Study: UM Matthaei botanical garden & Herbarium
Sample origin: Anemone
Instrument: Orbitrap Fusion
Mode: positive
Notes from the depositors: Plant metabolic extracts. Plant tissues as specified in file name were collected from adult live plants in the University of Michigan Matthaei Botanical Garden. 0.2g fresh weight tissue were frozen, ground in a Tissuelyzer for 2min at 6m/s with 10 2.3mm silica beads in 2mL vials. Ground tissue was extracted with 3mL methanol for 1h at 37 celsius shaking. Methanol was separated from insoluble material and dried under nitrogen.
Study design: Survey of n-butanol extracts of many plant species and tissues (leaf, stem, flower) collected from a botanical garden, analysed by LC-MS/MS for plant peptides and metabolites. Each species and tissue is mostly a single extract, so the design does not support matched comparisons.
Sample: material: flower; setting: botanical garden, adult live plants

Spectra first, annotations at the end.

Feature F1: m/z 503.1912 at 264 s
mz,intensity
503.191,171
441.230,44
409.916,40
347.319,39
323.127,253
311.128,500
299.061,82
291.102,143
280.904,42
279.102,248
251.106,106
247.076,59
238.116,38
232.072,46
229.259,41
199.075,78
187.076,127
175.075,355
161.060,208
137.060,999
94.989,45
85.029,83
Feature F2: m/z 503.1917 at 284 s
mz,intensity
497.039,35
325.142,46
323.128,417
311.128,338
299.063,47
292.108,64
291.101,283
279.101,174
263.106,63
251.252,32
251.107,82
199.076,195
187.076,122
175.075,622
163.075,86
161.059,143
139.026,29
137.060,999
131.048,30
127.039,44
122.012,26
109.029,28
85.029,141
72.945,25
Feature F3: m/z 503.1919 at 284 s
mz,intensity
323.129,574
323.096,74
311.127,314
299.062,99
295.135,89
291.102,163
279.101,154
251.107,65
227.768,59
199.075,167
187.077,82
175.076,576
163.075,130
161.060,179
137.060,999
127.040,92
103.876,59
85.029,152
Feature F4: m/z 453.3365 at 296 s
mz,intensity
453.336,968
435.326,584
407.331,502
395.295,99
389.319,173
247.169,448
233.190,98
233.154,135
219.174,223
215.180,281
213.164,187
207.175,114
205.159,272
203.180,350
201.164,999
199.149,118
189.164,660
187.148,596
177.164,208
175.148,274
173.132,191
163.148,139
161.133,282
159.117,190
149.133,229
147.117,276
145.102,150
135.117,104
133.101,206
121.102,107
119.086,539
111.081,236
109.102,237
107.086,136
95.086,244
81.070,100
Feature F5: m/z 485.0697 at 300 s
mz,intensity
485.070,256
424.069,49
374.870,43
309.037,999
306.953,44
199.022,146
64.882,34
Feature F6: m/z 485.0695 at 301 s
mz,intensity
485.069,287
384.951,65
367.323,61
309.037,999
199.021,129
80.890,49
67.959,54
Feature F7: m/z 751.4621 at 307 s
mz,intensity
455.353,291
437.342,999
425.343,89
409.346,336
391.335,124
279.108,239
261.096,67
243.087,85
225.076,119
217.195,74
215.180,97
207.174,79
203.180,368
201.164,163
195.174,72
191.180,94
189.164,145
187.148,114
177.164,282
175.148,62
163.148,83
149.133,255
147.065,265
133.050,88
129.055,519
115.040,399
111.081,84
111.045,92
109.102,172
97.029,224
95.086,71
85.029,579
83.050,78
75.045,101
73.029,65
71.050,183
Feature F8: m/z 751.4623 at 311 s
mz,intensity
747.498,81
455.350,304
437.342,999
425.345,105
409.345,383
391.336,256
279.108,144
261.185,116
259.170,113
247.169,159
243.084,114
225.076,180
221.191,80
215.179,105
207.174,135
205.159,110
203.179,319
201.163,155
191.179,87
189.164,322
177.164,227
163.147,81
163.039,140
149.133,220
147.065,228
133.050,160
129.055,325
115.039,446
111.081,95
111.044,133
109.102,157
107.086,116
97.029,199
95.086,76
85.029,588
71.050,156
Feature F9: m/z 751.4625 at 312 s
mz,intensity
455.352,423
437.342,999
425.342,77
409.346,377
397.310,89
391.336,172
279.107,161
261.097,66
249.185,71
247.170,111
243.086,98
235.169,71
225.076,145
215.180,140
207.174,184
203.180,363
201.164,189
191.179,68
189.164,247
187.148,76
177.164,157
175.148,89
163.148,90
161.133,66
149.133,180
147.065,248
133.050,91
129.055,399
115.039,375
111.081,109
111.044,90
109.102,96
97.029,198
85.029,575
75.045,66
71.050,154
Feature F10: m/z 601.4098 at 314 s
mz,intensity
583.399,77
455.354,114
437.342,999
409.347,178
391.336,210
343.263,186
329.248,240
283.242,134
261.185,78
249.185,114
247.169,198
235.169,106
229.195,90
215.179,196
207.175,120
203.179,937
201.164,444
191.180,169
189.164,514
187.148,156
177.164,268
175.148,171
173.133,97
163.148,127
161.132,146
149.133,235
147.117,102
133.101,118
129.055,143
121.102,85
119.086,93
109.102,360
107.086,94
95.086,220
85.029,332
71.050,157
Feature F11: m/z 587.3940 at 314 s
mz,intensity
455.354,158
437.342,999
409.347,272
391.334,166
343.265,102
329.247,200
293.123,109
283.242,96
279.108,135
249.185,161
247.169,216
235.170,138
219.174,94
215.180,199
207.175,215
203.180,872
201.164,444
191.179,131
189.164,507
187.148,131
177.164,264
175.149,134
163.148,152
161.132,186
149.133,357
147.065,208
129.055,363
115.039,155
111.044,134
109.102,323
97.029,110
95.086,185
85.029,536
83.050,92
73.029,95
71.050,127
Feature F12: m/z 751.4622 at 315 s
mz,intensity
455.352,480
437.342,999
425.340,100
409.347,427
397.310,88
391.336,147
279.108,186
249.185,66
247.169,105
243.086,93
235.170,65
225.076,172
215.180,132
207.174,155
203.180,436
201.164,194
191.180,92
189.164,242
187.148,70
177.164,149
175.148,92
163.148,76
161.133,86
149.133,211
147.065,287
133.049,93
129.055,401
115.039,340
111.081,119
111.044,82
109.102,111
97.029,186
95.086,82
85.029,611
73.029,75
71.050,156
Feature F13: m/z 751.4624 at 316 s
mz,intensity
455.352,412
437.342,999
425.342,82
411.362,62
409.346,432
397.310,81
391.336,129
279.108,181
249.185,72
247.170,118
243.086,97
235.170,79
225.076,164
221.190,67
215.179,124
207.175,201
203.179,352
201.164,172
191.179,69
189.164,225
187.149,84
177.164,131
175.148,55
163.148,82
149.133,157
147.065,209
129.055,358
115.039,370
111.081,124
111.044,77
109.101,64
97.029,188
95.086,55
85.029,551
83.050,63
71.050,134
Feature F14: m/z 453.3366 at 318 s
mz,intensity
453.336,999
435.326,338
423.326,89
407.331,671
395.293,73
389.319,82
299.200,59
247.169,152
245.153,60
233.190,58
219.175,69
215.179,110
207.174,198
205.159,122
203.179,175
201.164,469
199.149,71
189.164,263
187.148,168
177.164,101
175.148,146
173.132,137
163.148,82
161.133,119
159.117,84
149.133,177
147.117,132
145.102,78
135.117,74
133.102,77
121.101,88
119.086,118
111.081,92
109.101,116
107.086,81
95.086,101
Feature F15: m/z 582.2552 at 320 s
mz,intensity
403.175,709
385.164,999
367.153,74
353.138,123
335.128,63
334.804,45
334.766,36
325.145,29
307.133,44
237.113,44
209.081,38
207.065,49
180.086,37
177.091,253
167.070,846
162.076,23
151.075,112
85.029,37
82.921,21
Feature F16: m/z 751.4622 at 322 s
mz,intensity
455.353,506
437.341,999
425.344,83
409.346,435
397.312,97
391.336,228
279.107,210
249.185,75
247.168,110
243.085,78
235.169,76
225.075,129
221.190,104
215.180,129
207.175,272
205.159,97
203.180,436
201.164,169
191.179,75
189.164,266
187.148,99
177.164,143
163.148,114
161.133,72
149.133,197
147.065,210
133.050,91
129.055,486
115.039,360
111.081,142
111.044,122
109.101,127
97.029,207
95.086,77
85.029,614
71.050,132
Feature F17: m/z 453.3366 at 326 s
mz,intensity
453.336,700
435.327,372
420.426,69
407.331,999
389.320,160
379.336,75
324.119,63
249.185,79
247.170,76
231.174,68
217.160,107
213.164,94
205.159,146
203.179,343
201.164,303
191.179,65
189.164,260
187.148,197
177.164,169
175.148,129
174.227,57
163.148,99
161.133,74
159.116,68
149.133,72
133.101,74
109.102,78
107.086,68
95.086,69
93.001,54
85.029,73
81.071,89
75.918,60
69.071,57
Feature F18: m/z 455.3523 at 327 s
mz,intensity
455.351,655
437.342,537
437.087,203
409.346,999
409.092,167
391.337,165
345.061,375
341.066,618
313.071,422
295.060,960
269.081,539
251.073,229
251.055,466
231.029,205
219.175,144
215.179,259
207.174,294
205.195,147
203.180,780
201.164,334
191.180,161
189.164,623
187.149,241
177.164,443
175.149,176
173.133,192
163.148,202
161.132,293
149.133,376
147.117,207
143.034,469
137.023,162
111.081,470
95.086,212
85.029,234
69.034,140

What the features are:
F1 (503.1912): Ion formula C26H31O10+; adduct and structure open.
Peak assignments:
  503.191 C26H31O10+ precursor
  323.127 C20H19O4+
  311.128 C19H19O4+
  291.102 C19H15O3+
  279.102 C18H15O3+
  251.106 C17H15O2+
  247.076 C17H11O2+
  199.075 C13H11O2+
  187.076 C12H11O2+
  175.075 C11H11O2+
  161.060 C10H9O2+
  137.060 C8H9O2+
  85.029 C4H5O2+
F2 (503.1917): Ion formula C26H31O10+; adduct and structure open.
Peak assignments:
  325.142 C20H21O4+
  323.128 C20H19O4+
  311.128 C19H19O4+
  291.101 C19H15O3+
  279.101 C18H15O3+
  263.106 C18H15O2+
  251.107 C17H15O2+
  199.076 C13H11O2+
  187.076 C12H11O2+
  175.075 C11H11O2+
  163.075 C10H11O2+
  161.059 C10H9O2+
  137.060 C8H9O2+
  127.039 C6H7O3+
  85.029 C4H5O2+
F3 (503.1919): Ion formula C26H31O10+; adduct and structure open. Estimated probability 1.00.
Peak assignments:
  323.129 C20H19O4+
  323.096 C12H19O10+
  311.127 C19H19O4+
  291.102 C19H15O3+
  279.101 C18H15O3+
  251.107 C17H15O2+
  199.075 C13H11O2+
  175.076 C11H11O2+
  163.075 C10H11O2+
  161.060 C10H9O2+
  137.060 C8H9O2+
  127.040 C6H7O3+
  85.029 C4H5O2+
F4 (453.3365): Ion formula C30H45O3+; adduct and structure open. Likely class: Prenol lipids.
Peak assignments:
  453.336 C30H45O3+ precursor
  435.326 C30H43O2+
  407.331 C29H43O+
  395.295 C27H39O2+
  389.319 C29H41+
  247.169 C16H23O2+
  233.190 C16H25O+
  233.154 C15H21O2+
  219.174 C15H23O+
  215.180 C16H23+
  213.164 C16H21+
  207.175 C14H23O+
  205.159 C14H21O+
  203.180 C15H23+
  201.164 C15H21+
  199.149 C15H19+
  189.164 C14H21+
  187.148 C14H19+
  177.164 C13H21+
  175.148 C13H19+
  173.132 C13H17+
  163.148 C12H19+
  161.133 C12H17+
  159.117 C12H15+
  149.133 C11H17+
  147.117 C11H15+
  145.102 C11H13+
  135.117 C10H15+
  133.101 C10H13+
  121.102 C9H13+
  119.086 C9H11+
  111.081 C7H11O+
  109.102 C8H13+
  107.086 C8H11+
  95.086 C7H11+
  81.070 C6H9+
F5 (485.0697): Ion formula C21H18NaO12+; adduct and structure open. Estimated probability 0.94.
Peak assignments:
  485.070 C21H18NaO12+ precursor
  309.037 C15H10NaO6+
  199.022 C6H8NaO6+
Candidates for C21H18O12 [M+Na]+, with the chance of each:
  kaempferol 5-O-glucuronide, O=C(O)C1OC(Oc2cc(O)cc3oc(-c4ccc(O)cc4)c(O)c(=O)c23)C(O)C(O)C1O: 0.22
  O=C(O)C1OC(Oc2c(-c3ccc(O)c(O)c3)oc3cccc(O)c3c2=O)C(O)C(O)C1O: 0.09
  O=C1C(=Cc2ccc(O)c(O)c2)Oc2cc(OC3OC(C(=O)O)C(O)C(O)C3O)cc(O)c21: 0.03
  something else: 0.66
F6 (485.0695): Ion formula C21H18NaO12+; adduct and structure open.
Peak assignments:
  485.069 C21H18NaO12+ precursor
  309.037 C15H10NaO6+
  199.021 C6H8NaO6+
Candidates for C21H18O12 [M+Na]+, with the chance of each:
  kaempferol 5-O-glucuronide, O=C(O)C1OC(Oc2cc(O)cc3oc(-c4ccc(O)cc4)c(O)c(=O)c23)C(O)C(O)C1O: 0.22
  O=C(O)C1OC(Oc2c(-c3ccc(O)c(O)c3)oc3cccc(O)c3c2=O)C(O)C(O)C1O: 0.08
  O=C1C(=Cc2ccc(O)c(O)c2)Oc2cc(OC3OC(C(=O)O)C(O)C(O)C3O)cc(O)c21: 0.03
  something else: 0.67
F7 (751.4621): [M+H]+, C41H66O12, CC1(CO)C(OC2OCC(O)C(O)C2OC2OC(C)C(O)C(O)C2O)CCC2(C)C1CCC1(C)C2CC=C2C3CC(C)(C)CCC3(C(=O)O)CCC21C, alpha-Hederin [level 2] Alternative with the same formula: Pulchinenoside A (C=C(C)C1CCC2(C(=O)O)CCC3(C)C(CCC4C5(C)CCC(OC6OCC(O)C(O)C6OC6OC(C)C(O)C(O)C6O)C(C)(CO)C5CCC43C)C12).
Peak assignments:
  455.353 C30H47O3+
  437.342 C30H45O2+
  409.346 C29H45O+
  279.108 C11H19O8+
  243.087 C11H15O6+
  225.076 C11H13O5+
  215.180 C16H23+
  207.174 C14H23O+
  203.180 C15H23+
  201.164 C15H21+
  191.180 C14H23+
  189.164 C14H21+
  177.164 C13H21+
  149.133 C11H17+
  147.065 C6H11O4+
  129.055 C6H9O3+
  115.040 C5H7O3+
  111.081 C7H11O+
  111.045 C6H7O2+
  109.102 C8H13+
  97.029 C5H5O2+
  85.029 C4H5O2+
  83.050 C5H7O+
  71.050 C4H7O+
F8 (751.4623): Tentative: alpha-Hederin (C41H66O12, [M+H]+), CC1OC(OC2C(OC3CCC4(C)C(CCC5(C)C4CC=C4C6CC(C)(C)CCC6(C(=O)O)CCC45C)C3(C)CO)OCC(O)C2O)C(O)C(O)C1O, or a close isomer.
Peak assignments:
  437.342 C30H45O2+
  409.345 C29H45O+
  279.108 C11H19O8+
  247.169 C16H23O2+
  225.076 C11H13O5+
  215.179 C16H23+
  207.174 C14H23O+
  203.179 C15H23+
  201.163 C15H21+
  191.179 C14H23+
  189.164 C14H21+
  177.164 C13H21+
  149.133 C11H17+
  147.065 C6H11O4+
  129.055 C6H9O3+
  115.039 C5H7O3+
  111.081 C7H11O+
  111.044 C6H7O2+
  109.102 C8H13+
  97.029 C5H5O2+
  85.029 C4H5O2+
  71.050 C4H7O+
F9 (751.4625): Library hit: alpha-Hederin; C41H66O12; [M+H]+; CC1OC(OC2C(OC3CCC4(C)C(CCC5(C)C4CC=C4C6CC(C)(C)CCC6(C(=O)O)CCC45C)C3(C)CO)OCC(O)C2O)C(O)C(O)C1O. No standard was run, so an isomer is possible.
Peak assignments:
  455.352 C30H47O3+
  437.342 C30H45O2+
  409.346 C29H45O+
  279.107 C11H19O8+
  249.185 C16H25O2+
  247.170 C16H23O2+
  243.086 C11H15O6+
  225.076 C11H13O5+
  215.180 C16H23+
  207.174 C14H23O+
  203.180 C15H23+
  201.164 C15H21+
  191.179 C14H23+
  189.164 C14H21+
  177.164 C13H21+
  149.133 C11H17+
  147.065 C6H11O4+
  129.055 C6H9O3+
  115.039 C5H7O3+
  111.081 C7H11O+
  111.044 C6H7O2+
  109.102 C8H13+
  97.029 C5H5O2+
  85.029 C4H5O2+
  71.050 C4H7O+
F10 (601.4098): Ion formula C36H57O7+; adduct and structure open. Estimated probability 0.92.
Peak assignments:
  583.399 C36H55O6+
  455.354 C30H47O3+
  437.342 C30H45O2+
  409.347 C29H45O+
  391.336 C29H43+
  343.263 C23H35O2+
  329.248 C22H33O2+
  283.242 C21H31+
  261.185 C17H25O2+
  249.185 C16H25O2+
  247.169 C16H23O2+
  235.169 C15H23O2+
  229.195 C17H25+
  215.179 C16H23+
  207.175 C14H23O+
  203.179 C15H23+
  201.164 C15H21+
  191.180 C14H23+
  189.164 C14H21+
  187.148 C14H19+
  177.164 C13H21+
  175.148 C13H19+
  173.133 C13H17+
  163.148 C12H19+
  161.132 C12H17+
  149.133 C11H17+
  147.117 C11H15+
  133.101 C10H13+
  129.055 C6H9O3+
  121.102 C9H13+
  119.086 C9H11+
  109.102 C8H13+
  107.086 C8H11+
  95.086 C7H11+
  85.029 C4H5O2+
  71.050 C4H7O+
Candidates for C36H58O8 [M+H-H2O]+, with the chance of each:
  CC1OC(OC2CCC3(C)C(CCC4(C)C3CC=C3C5CC(C)(C)CCC5(C(=O)O)CCC34C)C2(C)CO)C(O)C(O)C1O: 0.09
  CC1OC(OC(=O)C23CCC(C)(C)CC2C2=CCC4C5(C)CCC(O)C(C)(CO)C5CCC4(C)C2(C)CC3)C(O)C(O)C1O (in silico): 0.03
  something else: 0.88
F11 (587.3940): Ion formula C35H55O7+; adduct and structure open. Likely class: Prenol lipids.
Peak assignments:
  455.354 C30H47O3+
  437.342 C30H45O2+
  409.347 C29H45O+
  391.334 C29H43+
  343.265 C23H35O2+
  329.247 C22H33O2+
  283.242 C21H31+
  249.185 C16H25O2+
  247.169 C16H23O2+
  235.170 C15H23O2+
  219.174 C15H23O+
  215.180 C16H23+
  207.175 C14H23O+
  203.180 C15H23+
  201.164 C15H21+
  191.179 C14H23+
  189.164 C14H21+
  187.148 C14H19+
  177.164 C13H21+
  175.149 C13H19+
  163.148 C12H19+
  161.132 C12H17+
  149.133 C11H17+
  147.065 C6H11O4+
  129.055 C6H9O3+
  115.039 C5H7O3+
  111.044 C6H7O2+
  109.102 C8H13+
  97.029 C5H5O2+
  95.086 C7H11+
  85.029 C4H5O2+
  83.050 C5H7O+
  73.029 C3H5O2+
  71.050 C4H7O+
Candidates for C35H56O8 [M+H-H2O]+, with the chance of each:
  Cauloside A, CC1(C)CCC2(C(=O)O)CCC3(C)C(=CCC4C5(C)CCC(OC6OCC(O)C(O)C6O)C(C)(CO)C5CCC43C)C2C1: 0.30
  something else: 0.70
F12 (751.4622): alpha-Hederin, C41H66O12, [M+H]+, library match (level 2). SMILES CC1OC(OC2C(OC3CCC4(C)C(CCC5(C)C4CC=C4C6CC(C)(C)CCC6(C(=O)O)CCC45C)C3(C)CO)OCC(O)C2O)C(O)C(O)C1O Regioisomers cannot be ruled out by MS2.
Peak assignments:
  455.352 C30H47O3+
  437.342 C30H45O2+
  409.347 C29H45O+
  279.108 C11H19O8+
  249.185 C16H25O2+
  247.169 C16H23O2+
  243.086 C11H15O6+
  225.076 C11H13O5+
  215.180 C16H23+
  207.174 C14H23O+
  203.180 C15H23+
  201.164 C15H21+
  191.180 C14H23+
  189.164 C14H21+
  177.164 C13H21+
  149.133 C11H17+
  147.065 C6H11O4+
  129.055 C6H9O3+
  115.039 C5H7O3+
  111.081 C7H11O+
  111.044 C6H7O2+
  109.102 C8H13+
  97.029 C5H5O2+
  85.029 C4H5O2+
  71.050 C4H7O+
F13 (751.4624): [M+H]+ of alpha-Hederin (C41H66O12); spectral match. CC1OC(OC2C(OC3CCC4(C)C(CCC5(C)C4CC=C4C6CC(C)(C)CCC6(C(=O)O)CCC45C)C3(C)CO)OCC(O)C2O)C(O)C(O)C1O Stereochemistry is not determined.
Peak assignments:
  455.352 C30H47O3+
  437.342 C30H45O2+
  409.346 C29H45O+
  279.108 C11H19O8+
  249.185 C16H25O2+
  247.170 C16H23O2+
  243.086 C11H15O6+
  225.076 C11H13O5+
  215.179 C16H23+
  207.175 C14H23O+
  203.179 C15H23+
  201.164 C15H21+
  191.179 C14H23+
  189.164 C14H21+
  177.164 C13H21+
  149.133 C11H17+
  147.065 C6H11O4+
  129.055 C6H9O3+
  115.039 C5H7O3+
  111.081 C7H11O+
  111.044 C6H7O2+
  109.101 C8H13+
  97.029 C5H5O2+
  85.029 C4H5O2+
  83.050 C5H7O+
  71.050 C4H7O+
F14 (453.3366): Ion formula C30H45O3+; adduct and structure open. Estimated probability 1.00.
Peak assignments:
  453.336 C30H45O3+ precursor
  435.326 C30H43O2+
  423.326 C29H43O2+
  407.331 C29H43O+
  389.319 C29H41+
  299.200 C20H27O2+
  247.169 C16H23O2+
  245.153 C16H21O2+
  233.190 C16H25O+
  219.175 C15H23O+
  207.174 C14H23O+
  205.159 C14H21O+
  203.179 C15H23+
  201.164 C15H21+
  199.149 C15H19+
  189.164 C14H21+
  187.148 C14H19+
  177.164 C13H21+
  175.148 C13H19+
  173.132 C13H17+
  163.148 C12H19+
  161.133 C12H17+
  159.117 C12H15+
  149.133 C11H17+
  147.117 C11H15+
  145.102 C11H13+
  135.117 C10H15+
  133.102 C10H13+
  121.101 C9H13+
  119.086 C9H11+
  111.081 C7H11O+
  109.101 C8H13+
  107.086 C8H11+
  95.086 C7H11+
F15 (582.2552): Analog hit: Styraxlignolide f | COc1ccc(CC2C(=O)OCC2Cc2ccc(OC3OC(CO)C(O)C(O)C3O)c(OC)c2)cc1OC | [M+NH4]+ | delta +30.0106 | +CH2O. So [M+NH4]+ of C28H36O12. The formula is firmer than the structure.
Peak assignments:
  403.175 C22H27O7+
  385.164 C22H25O6+
  307.133 C20H19O3+
  237.113 C13H17O4+
  209.081 C11H13O4+
  207.065 C11H11O4+
  180.086 C6H14NO5+
  177.091 C11H13O2+
  167.070 C9H11O3+
  151.075 C9H11O2+
  85.029 C4H5O2+
F16 (751.4622): Neutral formula C41H66O12 ([M+H]+); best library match alpha-Hederin, SMILES CC1OC(OC2C(OC3CCC4(C)C(CCC5(C)C4CC=C4C6CC(C)(C)CCC6(C(=O)O)CCC45C)C3(C)CO)OCC(O)C2O)C(O)C(O)C1O. A positional isomer or stereoisomer could give the same spectrum.
Peak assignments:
  455.353 C30H47O3+
  437.341 C30H45O2+
  409.346 C29H45O+
  279.107 C11H19O8+
  249.185 C16H25O2+
  247.168 C16H23O2+
  243.085 C11H15O6+
  225.075 C11H13O5+
  215.180 C16H23+
  207.175 C14H23O+
  203.180 C15H23+
  201.164 C15H21+
  191.179 C14H23+
  189.164 C14H21+
  177.164 C13H21+
  149.133 C11H17+
  147.065 C6H11O4+
  129.055 C6H9O3+
  115.039 C5H7O3+
  111.081 C7H11O+
  111.044 C6H7O2+
  109.101 C8H13+
  97.029 C5H5O2+
  85.029 C4H5O2+
  71.050 C4H7O+
F17 (453.3366): Level 3: related to the [M+H]+ ion of Ursolic acid, CC1CCC2(C(=O)O)CCC3(C)C(=CCC4C5(C)CCC(O)C(C)(C)C5CCC43C)C2C1C, with -H4 (-4.0313 Da). Likely C30H44O3, observed as [M+H]+. Treat the relationship as a lead only.
Peak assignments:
  453.336 C30H45O3+ precursor
  435.327 C30H43O2+
  407.331 C29H43O+
  389.320 C29H41+
  249.185 C16H25O2+
  247.170 C16H23O2+
  231.174 C16H23O+
  217.160 C15H21O+
  213.164 C16H21+
  203.179 C15H23+
  201.164 C15H21+
  191.179 C14H23+
  189.164 C14H21+
  187.148 C14H19+
  177.164 C13H21+
  175.148 C13H19+
  163.148 C12H19+
  161.133 C12H17+
  159.116 C12H15+
  149.133 C11H17+
  133.101 C10H13+
  109.102 C8H13+
  107.086 C8H11+
  95.086 C7H11+
F18 (455.3523): Ion formula C30H47O3+; adduct and structure open.
Peak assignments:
  455.351 C30H47O3+ precursor
  437.342 C30H45O2+
  409.346 C29H45O+
  391.337 C29H43+
  219.175 C15H23O+
  215.179 C16H23+
  207.174 C14H23O+
  205.195 C15H25+
  203.180 C15H23+
  201.164 C15H21+
  191.180 C14H23+
  189.164 C14H21+
  187.149 C14H19+
  177.164 C13H21+
  175.149 C13H19+
  173.133 C13H17+
  163.148 C12H19+
  161.132 C12H17+
  149.133 C11H17+
  147.117 C11H15+
  137.023 C7H5O3+
  111.081 C7H11O+
  95.086 C7H11+
  85.029 C4H5O2+
  69.034 C4H5O+
Candidates, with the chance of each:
  Corosolic acid, CC1CCC2(C(=O)O)CCC3(C)C(=CCC4C5(C)CC(O)C(O)C(C)(C)C5CCC43C)C2C1C as [M+H-H2O]+: 0.15
  C=C(C)C1CCC2(C)C(CC=C3C4C(C)C(C)CCC4(C(=O)O)CCC32C)C1(C)CCC=O as [M+H]+: 0.09
  Hederagenin, CC1(C)CCC2(C(=O)O)CCC3(C)C(=CCC4C5(C)CCC(O)C(C)(CO)C5CCC43C)C2C1 as [M+H-H2O]+: 0.08
  CC1C=CC2(C(=O)O)CCC3(C)C(=CCC4C5(C)CCC(O)C(C)(C)C5CCC43C)C2C1C as [M+H]+: 0.07
  something else: 0.61
